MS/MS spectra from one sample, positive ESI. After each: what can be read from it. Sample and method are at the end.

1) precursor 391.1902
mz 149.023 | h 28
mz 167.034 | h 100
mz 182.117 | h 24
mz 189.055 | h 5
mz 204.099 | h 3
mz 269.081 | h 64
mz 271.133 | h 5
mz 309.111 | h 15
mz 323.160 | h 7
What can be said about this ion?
The ion is C25H27O4+. tR 632 s.
Possible structures for C25H28O5 [M+H-H2O]+ (probability): C=C(C)C(O)CCC(C)=CCc1c(O)ccc(C(=O)C=Cc2ccc(O)cc2)c1O: 0.11 | something else: 0.89
Peaks: 149.023 = C8H5O3+ | 167.034 = C8H7O4+ | 189.055 = C11H9O3+ | 269.081 = C16H13O4+ | 271.133 = C17H19O3+ | 309.111 = C19H17O4+ (loss of C6H10)

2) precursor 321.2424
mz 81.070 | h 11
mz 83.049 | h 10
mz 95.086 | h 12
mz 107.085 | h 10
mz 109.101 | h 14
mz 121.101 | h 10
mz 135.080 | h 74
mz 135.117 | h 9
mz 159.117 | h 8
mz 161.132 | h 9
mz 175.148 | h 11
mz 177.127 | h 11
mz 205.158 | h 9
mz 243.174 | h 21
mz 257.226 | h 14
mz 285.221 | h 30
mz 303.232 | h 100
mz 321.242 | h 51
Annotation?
Ion C20H33O3+, likely [M+H]+ of C20H32O3; structure open. tR 641 s.
Possible structures for C20H32O3 [M+H]+ (probability): CC1=CC(=O)CC2C1(C)CCC(C)C2(C)CCC(C)CC(=O)O: 0.38 | CC1=C(CCC(C)CC(=O)O)C2(C)CCCC(C)(C)C2CC1=O: 0.15 | 6-Oxocativic acid, CC1=CC(=O)C2C(C)(C)CCCC2(C)C1CCC(C)CC(=O)O: 0.11 | something else: 0.36
Peaks: 81.070 = C6H9+ | 83.049 = C5H7O+ | 95.086 = C7H11+ | 107.085 = C8H11+ | 109.101 = C8H13+ | 121.101 = C9H13+ | 135.080 = C9H11O+ | 135.117 = C10H15+ | 159.117 = C12H15+ | 161.132 = C12H17+ | 175.148 = C13H19+ | 177.127 = C12H17O+ | 205.158 = C14H21O+ | 243.174 = C17H23O+ (loss of C3H10O2) | 257.226 = C19H29+ (loss of CH2O2 + H2O) | 285.221 = C20H29O+ (loss of 2 H2O) | 303.232 = C20H31O2+ (loss of H2O) | 321.242 = precursor

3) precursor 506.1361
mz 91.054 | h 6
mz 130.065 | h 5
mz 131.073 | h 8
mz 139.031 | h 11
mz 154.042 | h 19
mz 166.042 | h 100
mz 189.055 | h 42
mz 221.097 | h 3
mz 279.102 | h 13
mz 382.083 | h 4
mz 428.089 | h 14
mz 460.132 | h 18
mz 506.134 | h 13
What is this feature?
Level 3: C28H24ClNO6 | [M+H]+ | Cc1c(Cc2ccccc2)c(=O)oc2cc(OCC(=O)NC(Cc3ccc(Cl)cc3)C(=O)O)ccc12 or isomer. tR 644 s.
Peaks: 130.065 = C9H8N+ | 139.031 = C8H8Cl+ | 154.042 = C8H9ClN+ | 166.042 = C9H9ClN+ | 189.055 = C11H9O3+ | 221.097 = C16H13O+ | 279.102 = C18H15O3+ | 428.089 = C22H19ClNO6+ (loss of C6H6) | 460.132 = C27H23ClNO4+ (loss of CH2O2) | 506.134 = precursor

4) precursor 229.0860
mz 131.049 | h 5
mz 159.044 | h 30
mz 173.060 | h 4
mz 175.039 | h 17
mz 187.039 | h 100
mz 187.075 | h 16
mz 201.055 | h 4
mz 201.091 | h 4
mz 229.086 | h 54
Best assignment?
The ion is C14H13O3+. Likely class: Coumarins and derivatives. tR 646 s.
Peaks: 131.049 = C9H7O+ (loss of C5H6O2) | 159.044 = C10H7O2+ (loss of C4H6O) | 175.039 = C10H7O3+ (loss of C4H6) | 187.039 = C11H7O3+ (loss of C3H6) | 187.075 = C12H11O2+ (loss of C2H2O) | 201.055 = C12H9O3+ (loss of C2H4) | 201.091 = C13H13O2+ (loss of CO) | 229.086 = precursor

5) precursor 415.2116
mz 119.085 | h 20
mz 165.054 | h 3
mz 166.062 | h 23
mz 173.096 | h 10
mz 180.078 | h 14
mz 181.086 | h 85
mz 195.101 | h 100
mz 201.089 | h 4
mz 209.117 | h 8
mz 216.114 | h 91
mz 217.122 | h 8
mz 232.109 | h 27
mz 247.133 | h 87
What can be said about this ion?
Putatively 3,4-dimethyl-2,5-bis(3,4,5-trimethoxyphenyl)oxolane (C24H32O7, [M+H-H2O]+): COc1cc(C2OC(c3cc(OC)c(OC)c(OC)c3)C(C)C2C)cc(OC)c1OC. Compound class: Furanoid lignans. tR 649 s.
Peaks: 119.085 = C9H11+ | 165.054 = C9H9O3+ | 166.062 = C9H10O3+• | 173.096 = C12H13O+ | 180.078 = C10H12O3+• | 181.086 = C10H13O3+ | 195.101 = C11H15O3+ | 209.117 = C12H17O3+ | 216.114 = C14H16O2+• | 217.122 = C14H17O2+ | 232.109 = C14H16O3+• | 247.133 = C15H19O3+

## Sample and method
Acquired on: Q Exactive
Study design: A mixture of natural products from an NIH library was exposed to UV light and compared with the unexposed mixture. Acetonitrile solvent blanks were run alongside. The aim is to track photochemical transformation of the compounds.
Preparation in this study: Natural product library mixture, with and without UV exposure, analysed by LC-MS on a Q Exactive.
Treatment: no UV (control)
Material: natural products mixture
Study: NIH Natural products mixture exposed to UV light
